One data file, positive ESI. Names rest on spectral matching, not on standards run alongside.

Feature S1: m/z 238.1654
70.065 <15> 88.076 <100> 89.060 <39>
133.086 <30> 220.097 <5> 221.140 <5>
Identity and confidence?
Likely formula C10H23NO5 ([M+H]+, ion C10H24NO5+). Eluted at 556 s.
Candidates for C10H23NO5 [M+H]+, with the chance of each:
  2-[2-[2-[2-(2-aminoethoxy)ethoxy]ethoxy]ethoxy]ethanol, NCCOCCOCCOCCOCCO 0.07
  OCCNCCOCCOCCOCCO 0.06
  not listed 0.87

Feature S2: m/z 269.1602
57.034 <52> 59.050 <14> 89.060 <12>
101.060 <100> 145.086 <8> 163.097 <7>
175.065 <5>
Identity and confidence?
Likely formula C11H24O7 ([M+H]+, ion C11H25O7+). Eluted at 436 s.
Candidates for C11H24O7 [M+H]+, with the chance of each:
  1,3-bis[2-(2-hydroxyethoxy)ethoxy]propan-2-ol, OCCOCCOCC(O)COCCOCCO 0.21
  2-[2-[2,3-bis(2-hydroxyethoxy)propoxy]ethoxy]ethanol, OCCOCCOCC(COCCO)OCCO 0.09
  2-[2-[1,3-bis(2-hydroxyethoxy)propan-2-yloxy]ethoxy]ethanol, OCCOCCOC(COCCO)COCCO 0.07
  OCCOCCOCC(CO)OCCOCCO (in silico) 0.03
  not listed 0.60

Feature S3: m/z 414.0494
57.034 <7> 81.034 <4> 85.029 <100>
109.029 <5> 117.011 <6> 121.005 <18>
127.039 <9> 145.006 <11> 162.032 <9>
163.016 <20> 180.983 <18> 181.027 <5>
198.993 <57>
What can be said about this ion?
C12H19Cl3O8, [M+NH4]+: Sucralose or an isomer (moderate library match). OCC1OC(OC2(CCl)OC(CCl)C(O)C2O)C(O)C(O)C1Cl. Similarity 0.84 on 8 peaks. Eluted at 614 s.

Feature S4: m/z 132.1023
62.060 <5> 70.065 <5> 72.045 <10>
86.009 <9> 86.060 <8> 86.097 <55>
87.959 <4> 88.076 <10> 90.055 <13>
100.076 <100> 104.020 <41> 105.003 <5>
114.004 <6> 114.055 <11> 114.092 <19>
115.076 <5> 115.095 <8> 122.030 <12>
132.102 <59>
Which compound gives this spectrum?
Likely formula C6H13NO2 ([M+H]+, ion C6H14NO2+). Eluted at 302 s.
Candidates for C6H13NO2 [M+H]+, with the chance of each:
  Leucine, CC(C)CC(N)C(=O)O 0.13
  NAE 4:0, CCCC(=O)NCCO 0.05
  N-(2-hydroxyethyl)-2-methylpropanamide, CC(C)C(=O)NCCO 0.03
  not listed 0.79

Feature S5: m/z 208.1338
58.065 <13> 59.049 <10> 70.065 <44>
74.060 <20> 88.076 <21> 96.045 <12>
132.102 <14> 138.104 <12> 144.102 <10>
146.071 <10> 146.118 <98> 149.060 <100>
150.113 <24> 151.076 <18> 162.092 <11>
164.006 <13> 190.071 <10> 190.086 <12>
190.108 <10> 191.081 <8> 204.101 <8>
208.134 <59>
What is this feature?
Assigned ions: 149.060 C9H9O2+, 70.065 C4H8N+. The ion is C12H18NO2+. Eluted at 278 s.

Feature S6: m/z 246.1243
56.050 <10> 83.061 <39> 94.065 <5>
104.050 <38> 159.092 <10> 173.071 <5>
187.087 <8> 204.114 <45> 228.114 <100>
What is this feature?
4-Acetamidoantipyrine, C13H15N3O2, [M+H]+, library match (level 2). SMILES CC(=O)Nc1c(C)n(C)n(-c2ccccc2)c1=O. Eluted at 540 s.

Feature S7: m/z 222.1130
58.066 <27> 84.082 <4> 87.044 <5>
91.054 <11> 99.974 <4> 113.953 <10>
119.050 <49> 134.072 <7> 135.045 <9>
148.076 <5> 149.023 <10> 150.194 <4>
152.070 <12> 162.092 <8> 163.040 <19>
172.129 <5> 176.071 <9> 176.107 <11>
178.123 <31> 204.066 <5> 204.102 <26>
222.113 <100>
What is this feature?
The ion is C12H16NO3+. Eluted at 583 s.

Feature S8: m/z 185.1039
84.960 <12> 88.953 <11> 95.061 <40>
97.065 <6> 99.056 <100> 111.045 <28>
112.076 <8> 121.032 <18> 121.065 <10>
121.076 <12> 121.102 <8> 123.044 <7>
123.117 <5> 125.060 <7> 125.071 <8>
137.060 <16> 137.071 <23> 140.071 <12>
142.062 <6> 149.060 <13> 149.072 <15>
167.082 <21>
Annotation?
The ion is C7H13N4O2+. Eluted at 301 s.

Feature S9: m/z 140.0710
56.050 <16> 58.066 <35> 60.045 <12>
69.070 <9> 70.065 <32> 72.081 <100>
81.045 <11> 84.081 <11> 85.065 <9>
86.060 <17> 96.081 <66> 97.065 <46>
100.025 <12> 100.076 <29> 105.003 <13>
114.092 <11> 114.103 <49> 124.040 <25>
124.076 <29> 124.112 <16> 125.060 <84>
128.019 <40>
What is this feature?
Peaks explained: 97.065 C6H9O+, 96.081 C6H10N+. The ion is C7H10NO2+. Eluted at 352 s.

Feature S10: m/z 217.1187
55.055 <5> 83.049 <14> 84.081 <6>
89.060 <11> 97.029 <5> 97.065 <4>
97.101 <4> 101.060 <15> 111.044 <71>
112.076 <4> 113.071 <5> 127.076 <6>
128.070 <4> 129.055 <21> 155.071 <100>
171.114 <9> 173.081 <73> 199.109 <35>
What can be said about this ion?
Tentative composition C9H17N2O4+. This ion alone may not settle the call. Eluted at 425 s.

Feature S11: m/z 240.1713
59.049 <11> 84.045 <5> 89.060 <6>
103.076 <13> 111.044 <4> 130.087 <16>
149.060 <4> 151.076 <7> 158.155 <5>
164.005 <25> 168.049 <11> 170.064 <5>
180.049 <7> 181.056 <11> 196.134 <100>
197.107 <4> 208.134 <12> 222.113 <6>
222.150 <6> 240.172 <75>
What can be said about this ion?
Fragments: 196.134 C11H18NO2+, 151.076 C9H11O2+, 130.087 C6H12NO2+, 103.076 C5H11O2+, 84.045 C4H6NO+, 59.049 C3H7O+. The ion is C12H22N3O2+. Eluted at 605 s.

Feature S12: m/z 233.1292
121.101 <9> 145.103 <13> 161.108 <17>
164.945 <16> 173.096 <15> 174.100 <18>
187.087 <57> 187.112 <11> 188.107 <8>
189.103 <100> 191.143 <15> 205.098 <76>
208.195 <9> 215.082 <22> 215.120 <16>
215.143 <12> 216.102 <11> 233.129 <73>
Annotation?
Peaks explained: 205.098 C11H13N2O2+, 189.103 C11H13N2O+, 187.087 C11H11N2O+. The ion is C13H17N2O2+. Eluted at 598 s.

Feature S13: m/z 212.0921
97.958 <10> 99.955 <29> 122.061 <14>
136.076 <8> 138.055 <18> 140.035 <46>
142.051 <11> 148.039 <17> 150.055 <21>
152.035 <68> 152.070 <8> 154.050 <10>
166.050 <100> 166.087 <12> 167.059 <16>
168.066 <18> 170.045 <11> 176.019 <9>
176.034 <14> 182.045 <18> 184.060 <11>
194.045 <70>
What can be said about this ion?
The ion is C10H14NO4+. Eluted at 135 s.

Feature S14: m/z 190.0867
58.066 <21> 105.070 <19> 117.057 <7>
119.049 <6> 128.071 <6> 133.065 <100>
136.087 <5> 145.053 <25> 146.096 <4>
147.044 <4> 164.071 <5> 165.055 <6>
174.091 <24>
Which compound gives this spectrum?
The ion is C11H12NO2+. Eluted at 611 s.

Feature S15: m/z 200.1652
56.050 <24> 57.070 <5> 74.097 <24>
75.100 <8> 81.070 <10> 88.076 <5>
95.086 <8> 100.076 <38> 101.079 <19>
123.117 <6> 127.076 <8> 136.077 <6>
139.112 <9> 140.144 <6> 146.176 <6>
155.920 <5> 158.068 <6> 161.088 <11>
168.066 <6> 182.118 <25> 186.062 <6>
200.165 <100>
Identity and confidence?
The ion is C11H22NO2+. Eluted at 555 s.

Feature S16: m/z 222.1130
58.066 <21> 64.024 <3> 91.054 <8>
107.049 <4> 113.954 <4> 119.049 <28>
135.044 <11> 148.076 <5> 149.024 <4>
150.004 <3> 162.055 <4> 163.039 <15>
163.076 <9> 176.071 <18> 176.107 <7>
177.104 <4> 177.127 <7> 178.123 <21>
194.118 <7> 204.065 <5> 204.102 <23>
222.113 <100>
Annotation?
Peaks explained: 204.102 C12H14NO2+, 119.049 C8H7O+, 58.066 C3H8N+. The ion is C12H16NO3+. Eluted at 545 s.

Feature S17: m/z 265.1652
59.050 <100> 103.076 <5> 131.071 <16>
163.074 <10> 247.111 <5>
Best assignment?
Fragments: 131.071 C6H11O3+, 103.076 C5H11O2+, 59.050 C3H7O+. Likely formula C12H24O6 ([M+H]+, ion C12H25O6+). Eluted at 558 s.

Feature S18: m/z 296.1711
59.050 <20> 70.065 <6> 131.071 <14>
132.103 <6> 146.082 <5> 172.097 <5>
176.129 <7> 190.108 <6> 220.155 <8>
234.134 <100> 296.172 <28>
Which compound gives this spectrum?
Main product ions: 234.134 C10H20NO5+, 131.071 C6H11O3+, 59.050 C3H7O+. Likely formula C12H25NO7 ([M+H]+, ion C12H26NO7+). Likely class: Carboxylic acids and derivatives. Eluted at 258 s.
Candidates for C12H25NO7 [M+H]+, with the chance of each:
  O=C(O)COCCN(CCOCCO)CCOCCO (in silico) 0.17
  not listed 0.83

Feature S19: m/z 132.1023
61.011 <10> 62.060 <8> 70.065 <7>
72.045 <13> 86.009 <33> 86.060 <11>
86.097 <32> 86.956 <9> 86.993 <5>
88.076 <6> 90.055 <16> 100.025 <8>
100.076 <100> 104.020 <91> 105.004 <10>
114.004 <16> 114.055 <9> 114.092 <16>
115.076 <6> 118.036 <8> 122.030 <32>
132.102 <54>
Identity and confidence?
Likely formula C6H13NO2 ([M+H]+, ion C6H14NO2+). Eluted at 255 s.

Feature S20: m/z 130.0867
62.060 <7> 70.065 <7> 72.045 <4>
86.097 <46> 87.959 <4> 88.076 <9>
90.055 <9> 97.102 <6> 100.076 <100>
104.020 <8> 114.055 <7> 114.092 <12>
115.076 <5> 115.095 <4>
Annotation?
Likely formula C6H11NO2 ([M+H]+, ion C6H12NO2+). Eluted at 364 s.

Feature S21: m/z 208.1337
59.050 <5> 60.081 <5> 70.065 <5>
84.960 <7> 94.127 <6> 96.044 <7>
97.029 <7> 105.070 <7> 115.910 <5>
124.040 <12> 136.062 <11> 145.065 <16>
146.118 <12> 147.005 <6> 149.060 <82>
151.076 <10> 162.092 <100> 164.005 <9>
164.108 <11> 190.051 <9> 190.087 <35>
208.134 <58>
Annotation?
The ion is C12H18NO2+. Eluted at 302 s.

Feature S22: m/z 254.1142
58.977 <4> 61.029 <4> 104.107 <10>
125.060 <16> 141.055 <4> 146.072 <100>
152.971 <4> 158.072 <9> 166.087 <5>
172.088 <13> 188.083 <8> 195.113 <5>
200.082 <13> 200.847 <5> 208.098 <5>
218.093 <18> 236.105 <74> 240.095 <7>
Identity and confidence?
Likely formula C11H15N3O4 ([M+H]+, ion C11H16N3O4+). Eluted at 310 s.

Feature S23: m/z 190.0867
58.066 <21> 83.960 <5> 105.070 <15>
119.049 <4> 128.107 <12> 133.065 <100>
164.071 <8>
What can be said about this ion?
The ion is C11H12NO2+. Eluted at 538 s.

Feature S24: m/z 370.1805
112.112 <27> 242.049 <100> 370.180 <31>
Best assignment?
Neutral formula C17H27N3O4S ([M+H]+); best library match Amisulpride, SMILES CCN1CCCC1CNC(=O)c1cc(S(=O)(=O)CC)c(N)cc1OC. Eluted at 564 s.

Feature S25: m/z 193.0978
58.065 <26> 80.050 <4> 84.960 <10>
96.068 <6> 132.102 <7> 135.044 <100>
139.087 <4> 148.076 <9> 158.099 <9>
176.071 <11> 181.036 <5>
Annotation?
The ion is C10H13N2O2+. Eluted at 440 s.

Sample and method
Acquired on: Q Exactive
Preparation in this study: Wastewater effluent samples, LC-HRMS/MS on Q Exactive, positive ionisation mode.
Method: positive mode LC-MS/MS Q Exactive
Material: wastewater effluent
Data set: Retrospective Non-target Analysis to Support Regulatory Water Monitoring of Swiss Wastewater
Keywords: wastewater, wastewater effluent
Accession: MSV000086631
